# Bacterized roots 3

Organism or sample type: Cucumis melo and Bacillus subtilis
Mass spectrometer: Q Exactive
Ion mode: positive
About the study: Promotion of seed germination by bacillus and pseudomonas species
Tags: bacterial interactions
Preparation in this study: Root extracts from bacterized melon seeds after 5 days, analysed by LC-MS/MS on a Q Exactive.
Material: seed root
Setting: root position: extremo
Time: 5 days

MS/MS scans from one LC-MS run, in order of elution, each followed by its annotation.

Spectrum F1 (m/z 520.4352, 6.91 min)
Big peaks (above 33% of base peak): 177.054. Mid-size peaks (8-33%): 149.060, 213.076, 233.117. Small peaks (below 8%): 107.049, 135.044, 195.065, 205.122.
Ion C32H58NO4+, likely [M+NH4]+ of C32H54O4; structure open.
Fragment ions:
107.049 C7H7O+
135.044 C8H7O2+
149.060 C9H9O2+
177.054 C10H9O3+
195.065 C10H11O4+
205.122 C13H17O2+
233.117 C14H17O3+

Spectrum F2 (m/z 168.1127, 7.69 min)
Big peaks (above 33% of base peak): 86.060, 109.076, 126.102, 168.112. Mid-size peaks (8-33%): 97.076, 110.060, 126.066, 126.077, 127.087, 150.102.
Ion C8H14N3O+, likely [M+H]+ of C8H13N3O; structure open.
Fragment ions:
86.060 C4H8NO+ (loss of C4H6N2)
97.076 C5H9N2+ (loss of C3H5NO)
109.076 C6H9N2+ (loss of C2H5NO)
110.060 C6H8NO+ (loss of C2H6N2)
126.066 C5H8N3O+ (loss of C3H6)
126.102 C6H12N3+ (loss of C2H2O)
127.087 C6H11N2O+ (loss of C2H3N)
150.102 C8H12N3+ (loss of H2O)
168.112 precursor

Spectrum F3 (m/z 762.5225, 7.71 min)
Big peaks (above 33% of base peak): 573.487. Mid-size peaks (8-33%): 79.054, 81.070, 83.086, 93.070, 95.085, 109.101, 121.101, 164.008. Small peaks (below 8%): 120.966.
Ion C40H77NO10P+, likely [M+NH4]+ of C40H73O10P; structure open. Likely class: Glycerophospholipids.
Fragment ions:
79.054 C6H7+
81.070 C6H9+
83.086 C6H11+
93.070 C7H9+
95.085 C7H11+
109.101 C8H13+
121.101 C9H13+
573.487 C37H65O4+ (loss of C3H12NO6P)

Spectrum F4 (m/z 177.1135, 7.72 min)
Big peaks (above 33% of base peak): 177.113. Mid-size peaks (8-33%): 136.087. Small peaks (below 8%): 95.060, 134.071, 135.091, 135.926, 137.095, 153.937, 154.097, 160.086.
The ion is C9H13N4+.
Fragment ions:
95.060 C5H7N2+ (loss of C4H6N2)
134.071 C7H8N3+ (loss of C2H5N)
135.091 C8H11N2+ (loss of CH2N2)
136.087 C7H10N3+ (loss of C2H3N)
137.095 C7H11N3+•
160.086 C9H10N3+ (loss of NH3)
177.113 precursor

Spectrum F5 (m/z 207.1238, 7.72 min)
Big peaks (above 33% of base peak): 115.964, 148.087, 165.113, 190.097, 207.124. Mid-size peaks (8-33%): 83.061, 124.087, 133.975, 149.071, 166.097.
The ion is C10H15N4O+.
Fragment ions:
83.061 C4H7N2+ (loss of C6H8N2O)
124.087 C6H10N3+ (loss of C4H5NO)
148.087 C8H10N3+ (loss of C2H5NO)
149.071 C8H9N2O+ (loss of C2H6N2)
165.113 C8H13N4+ (loss of C2H2O)
166.097 C8H12N3O+ (loss of C2H3N)
190.097 C10H12N3O+ (loss of NH3)
207.124 precursor
